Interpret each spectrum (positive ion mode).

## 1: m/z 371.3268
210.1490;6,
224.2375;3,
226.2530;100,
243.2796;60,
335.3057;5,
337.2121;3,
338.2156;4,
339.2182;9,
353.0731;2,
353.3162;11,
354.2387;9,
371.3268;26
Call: The ion is C21H43N2O3+. Eluted at 3384 s.
Fragment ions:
- m/z 226.2530 C15H32N+
- m/z 243.2796 C15H35N2+
- m/z 335.3057 C21H39N2O+ (loss of 2 H2O)
- m/z 353.3162 C21H41N2O2+ (loss of H2O)
- m/z 371.3268 C21H43N2O3+ precursor

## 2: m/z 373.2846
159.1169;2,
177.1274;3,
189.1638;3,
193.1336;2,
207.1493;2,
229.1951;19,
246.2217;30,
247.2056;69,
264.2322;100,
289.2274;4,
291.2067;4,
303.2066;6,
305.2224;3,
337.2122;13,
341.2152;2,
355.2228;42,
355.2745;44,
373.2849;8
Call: The ion is C23H37N2O2+. Eluted at 3410 s.
Fragment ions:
- m/z 229.1951 C17H25+
- m/z 246.2217 C17H28N+
- m/z 247.2056 C17H27O+
- m/z 264.2322 C17H30NO+
- m/z 303.2066 C18H27N2O2+ (loss of C5H10)
- m/z 355.2745 C23H35N2O+ (loss of H2O)
- m/z 373.2849 C23H37N2O2+ precursor

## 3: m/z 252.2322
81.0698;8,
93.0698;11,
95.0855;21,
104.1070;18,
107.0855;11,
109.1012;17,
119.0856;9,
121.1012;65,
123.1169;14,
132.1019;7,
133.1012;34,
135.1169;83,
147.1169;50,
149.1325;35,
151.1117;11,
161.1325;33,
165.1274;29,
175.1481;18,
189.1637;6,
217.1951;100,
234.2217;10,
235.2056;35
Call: The ion is C16H30NO+. Eluted at 3428 s.
Fragment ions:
- m/z 81.0698 C6H9+
- m/z 93.0698 C7H9+
- m/z 95.0855 C7H11+
- m/z 104.1070 C5H14NO+
- m/z 107.0855 C8H11+
- m/z 109.1012 C8H13+
- m/z 119.0856 C9H11+
- m/z 121.1012 C9H13+
- m/z 123.1169 C9H15+
- m/z 133.1012 C10H13+
- m/z 135.1169 C10H15+
- m/z 149.1325 C11H17+
- m/z 151.1117 C10H15O+
- m/z 165.1274 C11H17O+ (loss of C5H13N)
- m/z 175.1481 C13H19+ (loss of C3H11NO)
- m/z 189.1637 C14H21+ (loss of C2H9NO)
- m/z 217.1951 C16H25+ (loss of H2O + NH3)
- m/z 234.2217 C16H28N+ (loss of H2O)
- m/z 235.2056 C16H27O+ (loss of NH3)

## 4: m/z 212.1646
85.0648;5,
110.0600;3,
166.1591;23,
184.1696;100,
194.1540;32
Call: The ion is C12H22NO2+. Eluted at 3577 s.
Fragment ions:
- m/z 85.0648 C5H9O+
- m/z 166.1591 C11H20N+ (loss of CH2O2)
- m/z 184.1696 C11H22NO+ (loss of CO)
- m/z 194.1540 C12H20NO+ (loss of H2O)

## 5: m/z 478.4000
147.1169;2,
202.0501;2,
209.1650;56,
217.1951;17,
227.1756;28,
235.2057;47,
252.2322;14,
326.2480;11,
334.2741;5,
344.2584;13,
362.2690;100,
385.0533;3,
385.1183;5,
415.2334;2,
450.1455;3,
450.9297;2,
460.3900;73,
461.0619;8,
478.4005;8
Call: C28H52N3O3+; most likely C28H51N3O3 as [M+H]+. No structure assigned. Eluted at 3599 s.
Fragment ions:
- m/z 209.1650 C12H21N2O+
- m/z 217.1951 C16H25+
- m/z 227.1756 C12H23N2O2+
- m/z 235.2057 C16H27O+
- m/z 252.2322 C16H30NO+
- m/z 334.2741 C21H36NO2+
- m/z 362.2690 C22H36NO3+
- m/z 460.3900 C28H50N3O2+ (loss of H2O)
- m/z 478.4005 C28H52N3O3+ precursor

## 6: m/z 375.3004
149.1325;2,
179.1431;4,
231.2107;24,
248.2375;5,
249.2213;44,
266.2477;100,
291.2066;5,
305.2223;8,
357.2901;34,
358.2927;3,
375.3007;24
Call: The ion is C23H39N2O2+. Eluted at 3616 s.
Fragment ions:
- m/z 231.2107 C17H27+
- m/z 248.2375 C17H30N+
- m/z 249.2213 C17H29O+
- m/z 266.2477 C17H32NO+
- m/z 291.2066 C17H27N2O2+ (loss of C6H12)
- m/z 305.2223 C18H29N2O2+ (loss of C5H10)
- m/z 357.2901 C23H37N2O+ (loss of H2O)
- m/z 375.3007 C23H39N2O2+ precursor

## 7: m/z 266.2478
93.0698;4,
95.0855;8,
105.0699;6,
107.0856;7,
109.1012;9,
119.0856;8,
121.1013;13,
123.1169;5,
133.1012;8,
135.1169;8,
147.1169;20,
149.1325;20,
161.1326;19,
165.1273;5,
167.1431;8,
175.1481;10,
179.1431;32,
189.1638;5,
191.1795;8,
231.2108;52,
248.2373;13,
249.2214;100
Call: The ion is C17H32NO+. May be an in-source fragment of scan 6. Eluted at 3617 s.
Fragment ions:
- m/z 93.0698 C7H9+
- m/z 95.0855 C7H11+
- m/z 105.0699 C8H9+
- m/z 107.0856 C8H11+
- m/z 109.1012 C8H13+
- m/z 119.0856 C9H11+
- m/z 121.1013 C9H13+
- m/z 123.1169 C9H15+
- m/z 133.1012 C10H13+
- m/z 135.1169 C10H15+
- m/z 149.1325 C11H17+
- m/z 165.1273 C11H17O+
- m/z 167.1431 C11H19O+ (loss of C6H13N)
- m/z 179.1431 C12H19O+ (loss of C5H13N)
- m/z 189.1638 C14H21+ (loss of C3H11NO)
- m/z 191.1795 C14H23+ (loss of C3H9NO)
- m/z 231.2108 C17H27+ (loss of H2O + NH3)
- m/z 248.2373 C17H30N+ (loss of H2O)
- m/z 249.2214 C17H29O+ (loss of NH3)

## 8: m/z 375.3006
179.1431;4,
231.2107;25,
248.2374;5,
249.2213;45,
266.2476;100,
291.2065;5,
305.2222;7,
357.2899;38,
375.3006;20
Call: The ion is C23H39N2O2+. Eluted at 3679 s.
Fragment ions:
- m/z 231.2107 C17H27+
- m/z 248.2374 C17H30N+
- m/z 249.2213 C17H29O+
- m/z 266.2476 C17H32NO+
- m/z 291.2065 C17H27N2O2+ (loss of C6H12)
- m/z 305.2222 C18H29N2O2+ (loss of C5H10)
- m/z 357.2899 C23H37N2O+ (loss of H2O)
- m/z 375.3006 C23H39N2O2+ precursor

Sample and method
Source given for the study: environmental samples
MS platform: LTQ Orbitrap Velos Pro
Preparation in this study: Filtered stream water, nano-HPLC on in-house C18 column (ACN/water/formic acid gradient), LTQ Orbitrap Velos Pro, positive ESI, data-dependent top 5 CID MS2.
Health: hydraulic fracturing unimpacted
Material: stream water
Treatment: DBNPA biocide
Setting: East Elk stream
Time: day 7
Microcosm type: biotic
Study: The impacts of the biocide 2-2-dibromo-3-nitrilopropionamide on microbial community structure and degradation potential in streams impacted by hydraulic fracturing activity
